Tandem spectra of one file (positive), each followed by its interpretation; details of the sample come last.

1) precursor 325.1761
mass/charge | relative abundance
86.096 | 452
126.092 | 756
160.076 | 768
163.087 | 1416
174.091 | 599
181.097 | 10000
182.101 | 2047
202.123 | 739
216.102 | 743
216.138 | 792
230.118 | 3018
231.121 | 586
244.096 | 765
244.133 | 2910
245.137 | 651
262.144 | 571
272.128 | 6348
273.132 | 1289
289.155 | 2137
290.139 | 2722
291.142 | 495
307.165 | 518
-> Composition C16H25N2O5+; not identified further. RT 153 s.
Peak formulas, by exact mass: 307.165 C16H23N2O4+ (H2O lost); 290.139 C16H20NO4+ (H2O + NH3 lost); 289.155 C16H21N2O3+ (2 H2O lost); 272.128 C16H18NO3+ (2 H2O + NH3 lost); 262.144 C15H20NO3+ (CH5NO2 lost); 244.133 C15H18NO2+ (CH7NO3 lost); 244.096 C14H14NO3+ (C2H11NO2 lost); 230.118 C14H16NO2+ (C2H9NO3 lost); 216.138 C14H18NO+; 216.102 C13H14NO2+; 202.123 C13H16NO+; 181.097 C9H13N2O2+; 174.091 C11H12NO+; 163.087 C9H11N2O+; 160.076 C10H10NO+; 126.092 C7H12NO+; 86.096 C5H12N+

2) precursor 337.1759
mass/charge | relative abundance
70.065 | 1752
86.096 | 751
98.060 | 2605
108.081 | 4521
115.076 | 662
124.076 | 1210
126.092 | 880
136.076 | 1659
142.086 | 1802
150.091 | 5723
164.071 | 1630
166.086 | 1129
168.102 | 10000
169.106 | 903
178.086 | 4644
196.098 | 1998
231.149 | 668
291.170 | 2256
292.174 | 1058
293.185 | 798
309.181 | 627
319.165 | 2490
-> Composition C17H25N2O5+; not identified further. RT 164 s.
Peak formulas, by exact mass: 319.165 C17H23N2O4+ (H2O lost); 309.181 C16H25N2O4+ (CO lost); 293.185 C16H25N2O3+ (CO2 lost); 291.170 C16H23N2O3+ (CH2O2 lost); 231.149 C14H19N2O+; 196.098 C10H14NO3+; 178.086 C10H12NO2+; 168.102 C9H14NO2+; 166.086 C9H12NO2+; 164.071 C9H10NO2+; 150.091 C9H12NO+; 142.086 C7H12NO2+; 136.076 C8H10NO+; 126.092 C7H12NO+; 124.076 C7H10NO+; 115.076 C6H11O2+; 108.081 C7H10N+; 98.060 C5H8NO+; 86.096 C5H12N+; 70.065 C4H8N+

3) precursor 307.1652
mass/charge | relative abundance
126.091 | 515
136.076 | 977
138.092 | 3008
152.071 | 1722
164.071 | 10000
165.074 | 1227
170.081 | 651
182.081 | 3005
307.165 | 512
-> Composition C16H23N2O4+; not identified further. RT 169 s.
Peak formulas, by exact mass: 307.165 precursor; 182.081 C9H12NO3+; 170.081 C8H12NO3+; 164.071 C9H10NO2+; 152.071 C8H10NO2+; 138.092 C8H12NO+; 136.076 C8H10NO+; 126.091 C7H12NO+

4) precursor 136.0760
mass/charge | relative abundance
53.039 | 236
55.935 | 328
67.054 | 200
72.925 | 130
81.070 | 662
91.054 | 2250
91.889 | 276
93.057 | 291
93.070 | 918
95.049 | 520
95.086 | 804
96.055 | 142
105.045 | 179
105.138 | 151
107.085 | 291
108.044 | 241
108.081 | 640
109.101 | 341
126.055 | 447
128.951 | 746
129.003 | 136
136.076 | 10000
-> Composition C8H10NO+; not identified further. RT 175 s.
Peak formulas, by exact mass: 136.076 precursor; 108.081 C7H10N+ (CO lost); 108.044 C6H6NO+ (C2H4 lost); 95.049 C6H7O+ (C2H3N lost); 93.070 C7H9+ (HNCO lost); 91.054 C7H7+ (CH3NO lost); 81.070 C6H9+ (C2HNO lost); 67.054 C5H7+ (C3H3NO lost); 53.039 C4H5+ (C4H5NO lost)

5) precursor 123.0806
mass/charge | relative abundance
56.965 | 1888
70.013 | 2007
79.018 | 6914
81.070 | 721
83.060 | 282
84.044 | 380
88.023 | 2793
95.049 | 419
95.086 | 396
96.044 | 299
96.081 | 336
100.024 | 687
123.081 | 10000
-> Likely formula C8H10O ([M+H]+, ion C8H11O+). RT 180 s.
Peak formulas, by exact mass: 123.081 precursor; 95.086 C7H11+ (CO lost); 95.049 C6H7O+ (C2H4 lost); 81.070 C6H9+ (C2H2O lost); 79.018 C5H3O+ (C3H8 lost)

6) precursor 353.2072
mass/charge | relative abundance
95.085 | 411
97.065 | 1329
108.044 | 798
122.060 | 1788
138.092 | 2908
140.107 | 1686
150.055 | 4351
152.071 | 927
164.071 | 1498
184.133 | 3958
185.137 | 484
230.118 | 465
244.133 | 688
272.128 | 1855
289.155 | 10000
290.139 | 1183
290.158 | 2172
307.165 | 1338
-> Ion formula probably C18H29N2O5+. RT 191 s.
Peak formulas, by exact mass: 307.165 C16H23N2O4+ (C2H6O lost); 290.139 C16H20NO4+ (C2H9NO lost); 289.155 C16H21N2O3+ (C2H8O2 lost); 272.128 C16H18NO3+ (C2H11NO2 lost); 244.133 C15H18NO2+; 184.133 C10H18NO2+; 164.071 C9H10NO2+; 152.071 C8H10NO2+; 150.055 C8H8NO2+; 140.107 C8H14NO+; 138.092 C8H12NO+; 122.060 C7H8NO+; 108.044 C6H6NO+; 97.065 C6H9O+; 95.085 C7H11+

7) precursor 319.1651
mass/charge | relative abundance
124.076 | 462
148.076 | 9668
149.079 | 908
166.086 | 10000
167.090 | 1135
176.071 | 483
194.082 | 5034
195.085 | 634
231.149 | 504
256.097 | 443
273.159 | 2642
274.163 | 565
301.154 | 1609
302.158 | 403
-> Likely formula C17H22N2O4 ([M+H]+, ion C17H23N2O4+). RT 192 s.
Peak formulas, by exact mass: 301.154 C17H21N2O3+ (H2O lost); 273.159 C16H21N2O2+ (CH2O2 lost); 256.097 C15H14NO3+ (C2H9NO lost); 231.149 C14H19N2O+ (C3H4O3 lost); 194.082 C10H12NO3+; 176.071 C10H10NO2+; 166.086 C9H12NO2+; 148.076 C9H10NO+; 124.076 C7H10NO+

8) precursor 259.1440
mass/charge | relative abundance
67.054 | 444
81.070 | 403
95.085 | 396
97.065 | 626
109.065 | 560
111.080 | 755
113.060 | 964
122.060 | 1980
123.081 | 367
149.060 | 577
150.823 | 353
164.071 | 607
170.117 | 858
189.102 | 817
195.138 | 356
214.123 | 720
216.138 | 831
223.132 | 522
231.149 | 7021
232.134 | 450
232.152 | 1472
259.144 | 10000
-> Composition C15H19N2O2+; not identified further. RT 211 s.
Peak formulas, by exact mass: 259.144 precursor; 232.134 C14H18NO2+ (HCN lost); 231.149 C14H19N2O+ (CO lost); 216.138 C14H18NO+ (HNCO lost); 214.123 C14H16NO+ (CH3NO lost); 189.102 C11H13N2O+ (C4H6O lost); 170.117 C9H16NO2+ (C6H3N lost); 164.071 C9H10NO2+ (C6H9N lost); 149.060 C9H9O2+; 123.081 C8H11O+; 122.060 C7H8NO+; 113.060 C6H9O2+; 111.080 C7H11O+; 109.065 C7H9O+; 97.065 C6H9O+; 95.085 C7H11+; 81.070 C6H9+; 67.054 C5H7+

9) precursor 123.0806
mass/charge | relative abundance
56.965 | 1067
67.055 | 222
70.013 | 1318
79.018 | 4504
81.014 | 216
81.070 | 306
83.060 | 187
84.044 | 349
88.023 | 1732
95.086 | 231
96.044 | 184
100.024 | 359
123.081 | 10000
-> Likely formula C8H10O ([M+H]+, ion C8H11O+). RT 215 s.
Peak formulas, by exact mass: 123.081 precursor; 95.086 C7H11+ (CO lost); 81.070 C6H9+ (C2H2O lost); 79.018 C5H3O+ (C3H8 lost); 67.055 C5H7+ (C3H4O lost)

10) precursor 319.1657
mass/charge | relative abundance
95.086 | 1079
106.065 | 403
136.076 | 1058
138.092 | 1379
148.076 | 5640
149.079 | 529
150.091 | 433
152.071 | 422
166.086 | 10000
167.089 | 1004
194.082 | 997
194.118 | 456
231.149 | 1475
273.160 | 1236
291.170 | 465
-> Likely formula C17H22N2O4 ([M+H]+, ion C17H23N2O4+). RT 216 s.
Peak formulas, by exact mass: 291.170 C16H23N2O3+ (CO lost); 273.160 C16H21N2O2+ (CH2O2 lost); 231.149 C14H19N2O+ (C3H4O3 lost); 194.118 C11H16NO2+; 194.082 C10H12NO3+; 166.086 C9H12NO2+; 152.071 C8H10NO2+; 150.091 C9H12NO+; 148.076 C9H10NO+; 138.092 C8H12NO+; 136.076 C8H10NO+; 106.065 C7H8N+; 95.086 C7H11+

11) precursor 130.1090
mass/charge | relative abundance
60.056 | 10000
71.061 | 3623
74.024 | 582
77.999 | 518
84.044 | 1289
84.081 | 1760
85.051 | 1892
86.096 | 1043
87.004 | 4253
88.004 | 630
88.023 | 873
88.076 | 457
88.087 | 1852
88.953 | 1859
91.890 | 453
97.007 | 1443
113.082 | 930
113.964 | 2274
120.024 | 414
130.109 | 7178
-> Likely formula C4H11N5 ([M+H]+, ion C4H12N5+). Likely class: Organonitrogen compounds. RT 217 s.
Peak formulas, by exact mass: 130.109 precursor; 113.082 C4H9N4+ (NH3 lost); 88.087 C3H10N3+ (CH2N2 lost); 71.061 C3H7N2+ (CH5N3 lost)

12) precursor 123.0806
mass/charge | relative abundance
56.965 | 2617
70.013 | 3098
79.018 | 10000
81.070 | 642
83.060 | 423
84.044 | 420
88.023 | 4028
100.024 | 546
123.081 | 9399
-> Likely formula C8H10O ([M+H]+, ion C8H11O+). RT 226 s.
Peak formulas, by exact mass: 123.081 precursor; 81.070 C6H9+ (C2H2O lost); 79.018 C5H3O+ (C3H8 lost)

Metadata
Species: Homo sapiens
Acquired on: Q Exactive
Sample: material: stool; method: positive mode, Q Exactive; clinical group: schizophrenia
Dataset: Schizophrenia and aging study
